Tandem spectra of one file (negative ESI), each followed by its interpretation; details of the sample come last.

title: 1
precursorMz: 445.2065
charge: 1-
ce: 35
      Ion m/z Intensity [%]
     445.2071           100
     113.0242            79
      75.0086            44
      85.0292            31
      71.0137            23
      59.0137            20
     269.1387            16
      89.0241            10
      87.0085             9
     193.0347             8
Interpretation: Likely formula C21H34O10 ([M-H]-, ion C21H33O10-). Confidence 0.95. RT = 370 s.
Annotated peaks: m/z 59.0137 C2H3O2-; m/z 71.0137 C3H3O2-; m/z 75.0086 C2H3O3-; m/z 85.0292 C4H5O2-; m/z 87.0085 C3H3O3-; m/z 89.0241 C3H5O3-; m/z 113.0242 C5H5O3-; m/z 193.0347 C6H9O7-; m/z 269.1387 C14H21O5- loss of C7H12O5; m/z 445.2071 C21H33O10- precursor

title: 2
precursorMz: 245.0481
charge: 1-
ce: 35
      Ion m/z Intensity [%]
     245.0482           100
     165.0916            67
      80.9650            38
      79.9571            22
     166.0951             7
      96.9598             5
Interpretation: Likely formula C10H14O5S ([M-H]-, ion C10H13O5S-). Likely class: Organic sulfuric acids and derivatives. Confidence 1.00. RT = 375 s.
Ranked candidates for C10H14O5S [M-H]-: 0.41 (3-tert-butyl-4-hydroxyphenyl) hydrogen sulfate, CC(C)(C)c1cc(OS(=O)(=O)O)ccc1O; 0.06 (2-tert-butyl-4-hydroxyphenyl) hydrogen sulfate, CC(C)(C)c1cc(O)ccc1OS(=O)(=O)O (in silico); 0.53 not listed
Annotated peaks: m/z 80.9650 HO3S- loss of C10H12O2; m/z 96.9598 HO4S- loss of C10H12O; m/z 165.0916 C10H13O2- loss of SO3; m/z 245.0482 C10H13O5S- precursor

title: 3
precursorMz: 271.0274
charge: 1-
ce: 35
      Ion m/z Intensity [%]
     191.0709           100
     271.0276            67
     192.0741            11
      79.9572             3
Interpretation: Likely formula C11H12O6S ([M-H]-, ion C11H11O6S-). Confidence 0.99. RT = 371 s.
Ranked candidates for C11H12O6S [M-H]-: 0.15 5-(4'-Hydroxyphenyl)-gamma-valerolactone 4'-sulfate, O=C1CCC(Cc2ccc(OS(=O)(=O)O)cc2)O1; 0.03 5-(Hydroxyphenyl)-gamma-valerolactone-O-sulphate, O=C1CCC(Cc2cccc(OS(=O)(=O)O)c2)O1; 0.82 not listed
Annotated peaks: m/z 191.0709 C11H11O3- loss of SO3; m/z 271.0276 C11H11O6S- precursor

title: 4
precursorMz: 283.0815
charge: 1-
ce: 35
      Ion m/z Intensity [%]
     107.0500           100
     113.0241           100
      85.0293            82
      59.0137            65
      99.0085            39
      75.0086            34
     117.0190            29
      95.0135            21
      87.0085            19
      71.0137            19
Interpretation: C13H16O7, seen as [M-H]-. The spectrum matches P-cresol glucuronide, Cc1ccc(OC2OC(C(=O)O)C(O)C(O)C2O)cc1 (MSI level 2). Regioisomers cannot be ruled out by MS2. Belongs to Organic oxygen compounds > Organooxygen compounds. RT = 368 s.
Annotated peaks: m/z 59.0137 C2H3O2-; m/z 71.0137 C3H3O2-; m/z 75.0086 C2H3O3-; m/z 85.0293 C4H5O2- loss of C9H10O5; m/z 87.0085 C3H3O3- loss of C10H12O4; m/z 95.0135 C5H3O2- loss of C8H12O5; m/z 99.0085 C4H3O3- loss of C9H12O4; m/z 107.0500 C7H7O- loss of C6H8O6; m/z 113.0241 C5H5O3- loss of C8H10O4; m/z 117.0190 C4H5O4- loss of C9H10O3

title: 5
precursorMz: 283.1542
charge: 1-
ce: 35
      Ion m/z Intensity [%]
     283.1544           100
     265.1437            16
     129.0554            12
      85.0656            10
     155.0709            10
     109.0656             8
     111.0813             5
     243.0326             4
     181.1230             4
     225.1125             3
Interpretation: Likely formula C15H24O5 ([M-H]-, ion C15H23O5-). Confidence 0.96. RT = 393 s.
Annotated peaks: m/z 85.0656 C5H9O- loss of C10H14O4; m/z 109.0656 C7H9O- loss of C8H14O4; m/z 111.0813 C7H11O- loss of C8H12O4; m/z 129.0554 C6H9O3- loss of C9H14O2; m/z 155.0709 C8H11O3- loss of C7H12O2; m/z 181.1230 C11H17O2- loss of C4H6O3; m/z 225.1125 C12H17O4- loss of C3H6O; m/z 265.1437 C15H21O4- loss of H2O; m/z 283.1544 C15H23O5- precursor

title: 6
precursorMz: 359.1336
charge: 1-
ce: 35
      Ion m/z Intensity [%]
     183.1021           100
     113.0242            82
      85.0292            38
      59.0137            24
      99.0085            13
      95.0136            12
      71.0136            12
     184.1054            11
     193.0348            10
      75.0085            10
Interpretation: Likely formula C16H24O9 ([M-H]-, ion C16H23O9-). Confidence 0.98. RT = 371 s.
Ranked candidates for C16H24O9 [M-H]-: 0.12 CC(=CC1C(C(=O)OC2OC(C(=O)O)C(O)C(O)C2O)C1(C)C)CO; 0.88 not listed
Annotated peaks: m/z 59.0137 C2H3O2-; m/z 71.0136 C3H3O2-; m/z 75.0085 C2H3O3-; m/z 85.0292 C4H5O2-; m/z 95.0136 C5H3O2-; m/z 99.0085 C4H3O3-; m/z 113.0242 C5H5O3-; m/z 183.1021 C10H15O3- loss of C6H8O6; m/z 193.0348 C6H9O7- loss of C10H14O2

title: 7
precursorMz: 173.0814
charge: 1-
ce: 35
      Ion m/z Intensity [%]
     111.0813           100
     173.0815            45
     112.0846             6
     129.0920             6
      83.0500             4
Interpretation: C8H14O4, seen as [M-H]-. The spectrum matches Suberic acid, C(CCCCC(=O)O)CC(=O)O (MSI level 2). Lipid shorthand: FA 8:1;O2. Belongs to Lipids and lipid-like molecules / Fatty Acyls. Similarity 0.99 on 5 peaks. RT = 376 s.
Annotated peaks: m/z 83.0500 C5H7O- loss of C3H6O3; m/z 111.0813 C7H11O- loss of CH2O3; m/z 129.0920 C7H13O2- loss of CO2; m/z 173.0815 C8H13O4- precursor

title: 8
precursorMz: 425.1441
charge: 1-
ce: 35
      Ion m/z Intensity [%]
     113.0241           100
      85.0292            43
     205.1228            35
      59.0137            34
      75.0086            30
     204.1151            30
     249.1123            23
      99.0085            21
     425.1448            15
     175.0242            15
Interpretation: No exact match. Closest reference: alpha-CEHC glucuronide, Cc1c(C)c2c(c(C)c1OC1OC(C(=O)O)C(O)C(O)C1O)CCC(C)(CCC(=O)O)O2 ([M-H]- 453.1766), shifted by -28.0313 (-C2H4). So [M-H]- of C20H26O10. The scaffold is a hypothesis. RT = 402 s.
Annotated peaks: m/z 59.0137 C2H3O2-; m/z 75.0086 C2H3O3-; m/z 85.0292 C4H5O2-; m/z 99.0085 C4H3O3-; m/z 113.0241 C5H5O3-; m/z 175.0242 C6H7O6-; m/z 204.1151 C13H16O2-•; m/z 205.1228 C13H17O2-; m/z 249.1123 C14H17O4- loss of C6H8O6; m/z 425.1448 C20H25O10- precursor

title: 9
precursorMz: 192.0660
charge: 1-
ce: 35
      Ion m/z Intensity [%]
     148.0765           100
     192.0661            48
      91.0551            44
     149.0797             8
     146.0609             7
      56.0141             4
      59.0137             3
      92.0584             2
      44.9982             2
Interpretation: Composition C10H10NO3-; not identified further. Confidence 1.00. RT = 383 s.
Annotated peaks: m/z 91.0551 C7H7- loss of C3H3NO3; m/z 146.0609 C9H8NO- loss of CH2O2; m/z 148.0765 C9H10NO- loss of CO2; m/z 192.0661 C10H10NO3- precursor

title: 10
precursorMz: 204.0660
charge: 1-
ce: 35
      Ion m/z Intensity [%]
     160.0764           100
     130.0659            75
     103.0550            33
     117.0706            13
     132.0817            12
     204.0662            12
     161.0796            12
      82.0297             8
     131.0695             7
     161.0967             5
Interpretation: Composition C11H10NO3-; not identified further. Confidence 1.00. RT = 404 s.
Annotated peaks: m/z 82.0297 C4H4NO- loss of C7H6O2; m/z 103.0550 C8H7- loss of C3H3NO3; m/z 117.0706 C9H9- loss of C2HNO3; m/z 130.0659 C9H8N- loss of C2H2O3; m/z 132.0817 C9H10N- loss of C2O3; m/z 160.0764 C10H10NO- loss of CO2; m/z 204.0662 C11H10NO3- precursor

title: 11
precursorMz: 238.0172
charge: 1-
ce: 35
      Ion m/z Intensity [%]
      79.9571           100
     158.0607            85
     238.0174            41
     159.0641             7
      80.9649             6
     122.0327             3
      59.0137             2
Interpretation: Likely formula C10H9NO4S ([M-H]-, ion C10H8NO4S-). Confidence 1.00. RT = 395 s.
Annotated peaks: m/z 80.9649 HO3S- loss of C10H7NO; m/z 158.0607 C10H8NO- loss of SO3; m/z 238.0174 C10H8NO4S- precursor

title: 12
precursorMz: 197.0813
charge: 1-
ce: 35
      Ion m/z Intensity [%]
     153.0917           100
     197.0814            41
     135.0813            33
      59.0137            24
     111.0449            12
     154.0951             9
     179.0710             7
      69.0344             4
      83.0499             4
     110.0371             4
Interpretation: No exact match. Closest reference: 5,9-dihydroxy-5,7,7-trimethyl-4,5a,6,8,8a,9-hexahydro-1H-azuleno[5,6-c]furan-3-one, CC1(C)CC2C(O)C3=C(CC(C)(O)C2C1)C(=O)OC3 ([M-H]- 265.1445), shifted by -68.0626 (-C5H8). Formula C10H14O4, [M-H]-. Treat the relationship as a lead only. RT = 398 s.
Annotated peaks: m/z 69.0344 C4H5O- loss of C6H8O3; m/z 83.0499 C5H7O- loss of C5H6O3; m/z 111.0449 C6H7O2- loss of C4H6O2; m/z 135.0813 C9H11O- loss of CH2O3; m/z 153.0917 C9H13O2- loss of CO2; m/z 179.0710 C10H11O3- loss of H2O; m/z 197.0814 C10H13O4- precursor

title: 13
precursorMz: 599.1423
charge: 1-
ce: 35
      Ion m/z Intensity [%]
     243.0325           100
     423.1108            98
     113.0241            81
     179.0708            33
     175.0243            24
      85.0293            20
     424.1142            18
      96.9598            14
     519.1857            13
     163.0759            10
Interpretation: Composition C26H31O14S-; not identified further. Confidence 0.98. RT = 394 s.
Annotated peaks: m/z 85.0293 C4H5O2-; m/z 96.9598 HO4S-; m/z 113.0241 C5H5O3-; m/z 163.0759 C10H11O2-; m/z 175.0243 C6H7O6-; m/z 179.0708 C10H11O3-; m/z 243.0325 C10H11O5S-; m/z 423.1108 C20H23O8S- loss of C6H8O6; m/z 519.1857 C26H31O11- loss of SO3

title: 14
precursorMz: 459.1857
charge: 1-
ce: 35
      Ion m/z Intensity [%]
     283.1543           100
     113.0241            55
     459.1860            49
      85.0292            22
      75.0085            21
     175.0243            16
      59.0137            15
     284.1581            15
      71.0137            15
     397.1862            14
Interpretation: Likely formula C21H32O11 ([M-H]-, ion C21H31O11-). Confidence 0.98. RT = 382 s.
Annotated peaks: m/z 59.0137 C2H3O2-; m/z 71.0137 C3H3O2-; m/z 75.0085 C2H3O3-; m/z 85.0292 C4H5O2-; m/z 113.0241 C5H5O3-; m/z 175.0243 C6H7O6-; m/z 283.1543 C15H23O5- loss of C6H8O6; m/z 397.1862 C20H29O8- loss of CH2O3; m/z 459.1860 C21H31O11- precursor

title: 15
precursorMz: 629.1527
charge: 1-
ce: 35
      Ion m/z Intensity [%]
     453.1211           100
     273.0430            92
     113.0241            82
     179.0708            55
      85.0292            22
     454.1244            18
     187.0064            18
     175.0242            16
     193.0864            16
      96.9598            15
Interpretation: Likely formula C27H34O15S ([M-H]-, ion C27H33O15S-). Likely class: Diarylheptanoids. Confidence 0.98. RT = 393 s.
Annotated peaks: m/z 85.0292 C4H5O2-; m/z 96.9598 HO4S-; m/z 113.0241 C5H5O3-; m/z 175.0242 C6H7O6-; m/z 179.0708 C10H11O3-; m/z 187.0064 C7H7O4S-; m/z 193.0864 C11H13O3-; m/z 273.0430 C11H13O6S-; m/z 453.1211 C21H25O9S- loss of C6H8O6

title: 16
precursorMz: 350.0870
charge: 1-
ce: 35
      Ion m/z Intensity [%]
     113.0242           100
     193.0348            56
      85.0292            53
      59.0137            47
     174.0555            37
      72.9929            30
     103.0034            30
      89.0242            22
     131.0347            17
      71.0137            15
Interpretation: Likely formula C16H17NO8 ([M-H]-, ion C16H16NO8-). Confidence 1.00. RT = 373 s.
Ranked candidates for C16H17NO8 [M-H]-: 0.14 Indolylacetylglucuronide, O=C(Cc1c[nH]c2ccccc12)OC1OC(C(=O)O)C(O)C(O)C1O; 0.86 not listed
Annotated peaks: m/z 59.0137 C2H3O2-; m/z 71.0137 C3H3O2-; m/z 72.9929 C2HO3-; m/z 85.0292 C4H5O2-; m/z 89.0242 C3H5O3-; m/z 103.0034 C3H3O4-; m/z 113.0242 C5H5O3-; m/z 131.0347 C5H7O4-; m/z 174.0555 C10H8NO2- loss of C6H8O6; m/z 193.0348 C6H9O7- loss of C10H7NO

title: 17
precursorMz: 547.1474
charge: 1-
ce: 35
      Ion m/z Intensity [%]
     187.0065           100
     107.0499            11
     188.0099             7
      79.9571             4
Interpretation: Unassigned. RT = 381 s

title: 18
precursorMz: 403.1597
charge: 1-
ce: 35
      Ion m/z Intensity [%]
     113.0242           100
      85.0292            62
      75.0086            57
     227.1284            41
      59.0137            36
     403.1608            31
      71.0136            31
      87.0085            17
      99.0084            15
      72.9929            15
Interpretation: Likely formula C18H28O10 ([M-H]-, ion C18H27O10-). Confidence 0.97. RT = 390 s.
Annotated peaks: m/z 59.0137 C2H3O2-; m/z 71.0136 C3H3O2-; m/z 72.9929 C2HO3-; m/z 75.0086 C2H3O3-; m/z 85.0292 C4H5O2-; m/z 87.0085 C3H3O3-; m/z 99.0084 C4H3O3-; m/z 113.0242 C5H5O3-; m/z 227.1284 C12H19O4- loss of C6H8O6; m/z 403.1608 C18H27O10- precursor

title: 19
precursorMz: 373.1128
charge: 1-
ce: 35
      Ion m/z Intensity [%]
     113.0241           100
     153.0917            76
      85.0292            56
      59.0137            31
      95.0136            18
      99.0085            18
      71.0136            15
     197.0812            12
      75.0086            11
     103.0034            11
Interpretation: Likely formula C16H22O10 ([M-H]-, ion C16H21O10-). Confidence 0.98. RT = 387 s.
Annotated peaks: m/z 59.0137 C2H3O2-; m/z 71.0136 C3H3O2-; m/z 75.0086 C2H3O3-; m/z 85.0292 C4H5O2-; m/z 95.0136 C5H3O2-; m/z 99.0085 C4H3O3-; m/z 103.0034 C3H3O4-; m/z 113.0241 C5H5O3-; m/z 153.0917 C9H13O2-; m/z 197.0812 C10H13O4- loss of C6H8O6

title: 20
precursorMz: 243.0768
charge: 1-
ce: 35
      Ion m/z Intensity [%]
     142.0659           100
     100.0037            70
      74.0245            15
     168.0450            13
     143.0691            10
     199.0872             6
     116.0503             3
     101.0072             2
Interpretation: Composition C13H11N2O3-; not identified further. Confidence 1.00. RT = 402 s.
Annotated peaks: m/z 74.0245 C2H4NO2- loss of C11H7NO; m/z 100.0037 C3H2NO3- loss of C10H9N; m/z 142.0659 C10H8N- loss of C3H3NO3; m/z 168.0450 C11H6NO- loss of C2H5NO2; m/z 199.0872 C12H11N2O- loss of CO2

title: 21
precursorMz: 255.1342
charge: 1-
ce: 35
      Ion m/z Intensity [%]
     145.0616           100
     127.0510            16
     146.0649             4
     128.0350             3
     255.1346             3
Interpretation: Likely formula C12H20N2O4 ([M-H]-, ion C12H19N2O4-). Confidence 0.99. RT = 376 s.
Ranked candidates for C12H20N2O4 [M-H]-: 0.14 5-amino-2-(hept-3-enoylamino)-5-oxopentanoic acid, CCCC=CCC(=O)NC(CCC(N)=O)C(=O)O (in silico); 0.11 N(2)-[(2E)-3-methylhex-2-enoyl]-glutamine, CCCC(C)=CC(=O)NC(CCC(N)=O)C(=O)O; 0.75 not listed
Annotated peaks: m/z 127.0510 C5H7N2O2- loss of C7H12O2; m/z 145.0616 C5H9N2O3- loss of C7H10O; m/z 255.1346 C12H19N2O4- precursor

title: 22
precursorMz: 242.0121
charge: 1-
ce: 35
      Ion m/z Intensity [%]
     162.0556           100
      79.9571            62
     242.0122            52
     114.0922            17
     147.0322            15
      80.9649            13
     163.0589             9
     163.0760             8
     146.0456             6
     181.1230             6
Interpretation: Likely formula C9H9NO5S ([M-H]-, ion C9H8NO5S-). Likely class: Organic sulfuric acids and derivatives. Confidence 0.99. RT = 368 s.
Ranked candidates for C9H9NO5S [M-H]-: 0.19 (6-methoxy-1H-indol-5-yl) hydrogen sulfate, COc1cc2[nH]ccc2cc1OS(=O)(=O)O; 0.07 Cn1ccc2cc(OS(=O)(=O)O)c(O)cc21 (in silico); 0.74 not listed
Annotated peaks: m/z 80.9649 HO3S- loss of C9H7NO2; m/z 147.0322 C8H5NO2-•; m/z 162.0556 C9H8NO2- loss of SO3; m/z 242.0122 C9H8NO5S- precursor

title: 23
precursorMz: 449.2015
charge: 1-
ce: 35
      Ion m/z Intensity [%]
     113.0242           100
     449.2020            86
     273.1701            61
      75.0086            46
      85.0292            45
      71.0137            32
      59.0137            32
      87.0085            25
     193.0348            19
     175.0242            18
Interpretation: Composition C20H33O11-; not identified further. Confidence 1.00. RT = 402 s.
Annotated peaks: m/z 59.0137 C2H3O2-; m/z 71.0137 C3H3O2-; m/z 75.0086 C2H3O3-; m/z 85.0292 C4H5O2-; m/z 87.0085 C3H3O3-; m/z 113.0242 C5H5O3-; m/z 175.0242 C6H7O6-; m/z 193.0348 C6H9O7-; m/z 273.1701 C14H25O5- loss of C6H8O6; m/z 449.2020 C20H33O11- precursor

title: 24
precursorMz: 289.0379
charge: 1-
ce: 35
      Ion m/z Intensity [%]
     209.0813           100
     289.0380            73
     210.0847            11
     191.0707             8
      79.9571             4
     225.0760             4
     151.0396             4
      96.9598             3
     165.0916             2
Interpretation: Composition C11H13O7S-; not identified further. Confidence 1.00. RT = 369 s.
Annotated peaks: m/z 191.0707 C11H11O3- loss of H2O4S; m/z 209.0813 C11H13O4- loss of SO3; m/z 289.0380 C11H13O7S- precursor

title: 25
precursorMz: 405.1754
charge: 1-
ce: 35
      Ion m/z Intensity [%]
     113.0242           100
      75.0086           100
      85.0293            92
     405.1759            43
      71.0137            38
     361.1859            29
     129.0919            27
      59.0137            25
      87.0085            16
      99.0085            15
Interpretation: Likely formula C18H30O10 ([M-H]-, ion C18H29O10-). Confidence 0.98. RT = 405 s.
Annotated peaks: m/z 59.0137 C2H3O2-; m/z 71.0137 C3H3O2-; m/z 75.0086 C2H3O3-; m/z 85.0293 C4H5O2-; m/z 87.0085 C3H3O3-; m/z 99.0085 C4H3O3-; m/z 113.0242 C5H5O3-; m/z 129.0919 C7H13O2-; m/z 361.1859 C17H29O8- loss of CO2; m/z 405.1759 C18H29O10- precursor

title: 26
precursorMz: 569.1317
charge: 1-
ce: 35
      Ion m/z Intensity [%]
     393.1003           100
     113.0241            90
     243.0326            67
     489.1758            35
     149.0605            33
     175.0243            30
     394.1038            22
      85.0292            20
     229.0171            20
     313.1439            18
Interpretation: Likely formula C25H30O13S ([M-H]-, ion C25H29O13S-). Confidence 0.99. RT = 393 s.
Annotated peaks: m/z 85.0292 C4H5O2-; m/z 113.0241 C5H5O3-; m/z 149.0605 C9H9O2-; m/z 175.0243 C6H7O6-; m/z 229.0171 C9H9O5S-; m/z 243.0326 C10H11O5S-; m/z 313.1439 C19H21O4-; m/z 393.1003 C19H21O7S- loss of C6H8O6; m/z 489.1758 C25H29O10- loss of SO3

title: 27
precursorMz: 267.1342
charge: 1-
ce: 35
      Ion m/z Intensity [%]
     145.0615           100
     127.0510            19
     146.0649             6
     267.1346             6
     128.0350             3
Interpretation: Likely formula C13H20N2O4 ([M-H]-, ion C13H19N2O4-). Confidence 0.99. RT = 388 s.
Annotated peaks: m/z 127.0510 C5H7N2O2- loss of C8H12O2; m/z 145.0615 C5H9N2O3- loss of C8H10O; m/z 267.1346 C13H19N2O4- precursor

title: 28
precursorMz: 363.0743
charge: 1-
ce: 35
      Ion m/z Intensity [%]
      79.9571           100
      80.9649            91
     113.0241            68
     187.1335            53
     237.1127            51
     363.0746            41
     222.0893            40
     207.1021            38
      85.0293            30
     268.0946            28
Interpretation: Likely formula C14H20O9S ([M-H]-, ion C14H19O9S-). Confidence 0.97. RT = 396 s.
Annotated peaks: m/z 80.9649 HO3S-; m/z 85.0293 C4H5O2-; m/z 113.0241 C5H5O3-; m/z 207.1021 C12H15O3- loss of C2H4O6S; m/z 222.0893 C12H14O4-•; m/z 237.1127 C13H17O4- loss of CH2O5S; m/z 268.0946 C13H16O6-•; m/z 363.0746 C14H19O9S- precursor

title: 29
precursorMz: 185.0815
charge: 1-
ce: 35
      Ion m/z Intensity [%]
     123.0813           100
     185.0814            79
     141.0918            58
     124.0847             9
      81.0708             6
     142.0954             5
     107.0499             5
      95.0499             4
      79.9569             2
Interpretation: Likely formula C9H14O4 ([M-H]-, ion C9H13O4-). Confidence 0.98. RT = 386 s.
Annotated peaks: m/z 81.0708 C6H9- loss of C3H4O4; m/z 107.0499 C7H7O- loss of C2H6O3; m/z 123.0813 C8H11O- loss of CH2O3; m/z 141.0918 C8H13O2- loss of CO2; m/z 185.0814 C9H13O4- precursor

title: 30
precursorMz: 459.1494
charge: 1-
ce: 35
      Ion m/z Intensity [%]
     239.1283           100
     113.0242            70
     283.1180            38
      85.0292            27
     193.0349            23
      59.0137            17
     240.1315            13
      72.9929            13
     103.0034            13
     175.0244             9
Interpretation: Likely formula C20H28O12 ([M-H]-, ion C20H27O12-). Confidence 0.98. RT = 399 s.
Annotated peaks: m/z 59.0137 C2H3O2-; m/z 72.9929 C2HO3-; m/z 85.0292 C4H5O2-; m/z 103.0034 C3H3O4-; m/z 113.0242 C5H5O3-; m/z 175.0244 C6H7O6-; m/z 193.0349 C6H9O7-; m/z 239.1283 C13H19O4-; m/z 283.1180 C14H19O6- loss of C6H8O6

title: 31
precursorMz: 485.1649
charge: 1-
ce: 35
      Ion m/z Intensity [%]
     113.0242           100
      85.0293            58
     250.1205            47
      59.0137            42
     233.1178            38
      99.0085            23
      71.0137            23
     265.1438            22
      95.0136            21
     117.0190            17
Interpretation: Composition C22H29O12-; not identified further. Confidence 1.00. RT = 403 s.
Annotated peaks: m/z 59.0137 C2H3O2-; m/z 71.0137 C3H3O2-; m/z 85.0293 C4H5O2-; m/z 95.0136 C5H3O2-; m/z 99.0085 C4H3O3-; m/z 113.0242 C5H5O3-; m/z 117.0190 C4H5O4-; m/z 233.1178 C14H17O3-; m/z 250.1205 C14H18O4-•; m/z 265.1438 C15H21O4-

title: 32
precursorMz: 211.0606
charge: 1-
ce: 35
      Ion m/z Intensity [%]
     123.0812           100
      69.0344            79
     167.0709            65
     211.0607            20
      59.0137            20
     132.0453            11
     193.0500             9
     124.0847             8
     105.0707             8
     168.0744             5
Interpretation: Likely formula C10H12O5 ([M-H]-, ion C10H11O5-). Confidence 0.98. RT = 394 s.
Annotated peaks: m/z 59.0137 C2H3O2- loss of C8H8O3; m/z 69.0344 C4H5O- loss of C6H6O4; m/z 105.0707 C8H9- loss of C2H2O5; m/z 123.0812 C8H11O- loss of C2O4; m/z 167.0709 C9H11O3- loss of CO2; m/z 193.0500 C10H9O4- loss of H2O; m/z 211.0607 C10H11O5- precursor

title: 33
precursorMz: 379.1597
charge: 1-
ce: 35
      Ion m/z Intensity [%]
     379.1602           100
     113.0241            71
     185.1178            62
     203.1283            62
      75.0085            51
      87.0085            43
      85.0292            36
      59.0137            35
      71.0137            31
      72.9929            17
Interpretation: Composition C16H27O10-; not identified further. Confidence 1.00. RT = 386 s.
Annotated peaks: m/z 59.0137 C2H3O2-; m/z 71.0137 C3H3O2-; m/z 72.9929 C2HO3-; m/z 75.0085 C2H3O3-; m/z 85.0292 C4H5O2-; m/z 87.0085 C3H3O3-; m/z 113.0241 C5H5O3-; m/z 185.1178 C10H17O3- loss of C6H10O7; m/z 203.1283 C10H19O4- loss of C6H8O6; m/z 379.1602 C16H27O10- precursor

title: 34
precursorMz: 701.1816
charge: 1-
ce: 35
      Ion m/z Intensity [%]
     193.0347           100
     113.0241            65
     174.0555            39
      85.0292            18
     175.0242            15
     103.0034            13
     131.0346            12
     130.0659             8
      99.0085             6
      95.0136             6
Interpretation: Composition C32H33N2O16-; not identified further. Confidence 0.96. RT = 373 s.
Ranked candidates for C16H17NO8 [2M-H]-: 0.19 Indolylacetylglucuronide, O=C(Cc1c[nH]c2ccccc12)OC1OC(C(=O)O)C(O)C(O)C1O; 0.08 O=C(O)C1OC(OC2C(=NO)C=Cc3ccccc32)C(O)C(O)C1O; 0.04 O=C(Cc1cc2ccccc2[nH]1)OC1OC(C(=O)O)C(O)C(O)C1O (in silico); 0.69 not listed
Annotated peaks: m/z 85.0292 C4H5O2-; m/z 95.0136 C5H3O2-; m/z 99.0085 C4H3O3-; m/z 103.0034 C3H3O4-; m/z 113.0241 C5H5O3-; m/z 130.0659 C9H8N-; m/z 131.0346 C5H7O4-; m/z 174.0555 C10H8NO2-; m/z 175.0242 C6H7O6-; m/z 193.0347 C6H9O7-

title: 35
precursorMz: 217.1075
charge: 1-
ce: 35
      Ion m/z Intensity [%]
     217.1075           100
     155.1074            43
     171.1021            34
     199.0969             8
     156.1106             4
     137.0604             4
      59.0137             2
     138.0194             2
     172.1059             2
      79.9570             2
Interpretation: Composition C10H17O5-; not identified further. Confidence 1.00. RT = 390 s.
Annotated peaks: m/z 59.0137 C2H3O2- loss of C8H14O3; m/z 137.0604 C8H9O2- loss of C2H8O3; m/z 155.1074 C9H15O2- loss of CH2O3; m/z 171.1021 C9H15O3- loss of CH2O2; m/z 199.0969 C10H15O4- loss of H2O; m/z 217.1075 C10H17O5- precursor

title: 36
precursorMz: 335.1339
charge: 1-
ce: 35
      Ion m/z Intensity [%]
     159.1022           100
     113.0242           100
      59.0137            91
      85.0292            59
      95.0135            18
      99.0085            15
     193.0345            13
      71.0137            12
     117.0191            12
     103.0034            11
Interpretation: Likely formula C14H24O9 ([M-H]-, ion C14H23O9-). Confidence 0.99. RT = 401 s.
Annotated peaks: m/z 59.0137 C2H3O2-; m/z 71.0137 C3H3O2-; m/z 85.0292 C4H5O2-; m/z 95.0135 C5H3O2-; m/z 99.0085 C4H3O3-; m/z 103.0034 C3H3O4-; m/z 113.0242 C5H5O3-; m/z 117.0191 C4H5O4-; m/z 159.1022 C8H15O3- loss of C6H8O6; m/z 193.0345 C6H9O7- loss of C8H14O2

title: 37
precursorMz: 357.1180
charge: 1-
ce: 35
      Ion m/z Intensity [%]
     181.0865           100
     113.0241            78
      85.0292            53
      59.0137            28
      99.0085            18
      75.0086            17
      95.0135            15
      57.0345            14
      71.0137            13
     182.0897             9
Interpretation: Likely formula C16H22O9 ([M-H]-, ion C16H21O9-). Confidence 0.98. RT = 370 s.
Annotated peaks: m/z 57.0345 C3H5O-; m/z 59.0137 C2H3O2-; m/z 71.0137 C3H3O2-; m/z 75.0086 C2H3O3-; m/z 85.0292 C4H5O2-; m/z 95.0135 C5H3O2-; m/z 99.0085 C4H3O3-; m/z 113.0241 C5H5O3-; m/z 181.0865 C10H13O3- loss of C6H8O6

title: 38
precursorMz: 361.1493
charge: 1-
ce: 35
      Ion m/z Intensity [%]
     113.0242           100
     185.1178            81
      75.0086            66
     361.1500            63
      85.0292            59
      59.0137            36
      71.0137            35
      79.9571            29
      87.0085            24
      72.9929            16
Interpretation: Likely formula C16H26O9 ([M-H]-, ion C16H25O9-). Confidence 0.99. RT = 394 s.
Annotated peaks: m/z 59.0137 C2H3O2-; m/z 71.0137 C3H3O2-; m/z 72.9929 C2HO3-; m/z 75.0086 C2H3O3-; m/z 85.0292 C4H5O2-; m/z 87.0085 C3H3O3-; m/z 113.0242 C5H5O3-; m/z 185.1178 C10H17O3- loss of C6H8O6; m/z 361.1500 C16H25O9- precursor

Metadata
Mass spectrometer: Thermo Orbitrap Exploris 480
Sample: run type: pooled QC; material: Urine; chromatography: Reversed phase; ACQUITY UPLC HSS C18 (100 x 2.1mm,1.8um)
Project: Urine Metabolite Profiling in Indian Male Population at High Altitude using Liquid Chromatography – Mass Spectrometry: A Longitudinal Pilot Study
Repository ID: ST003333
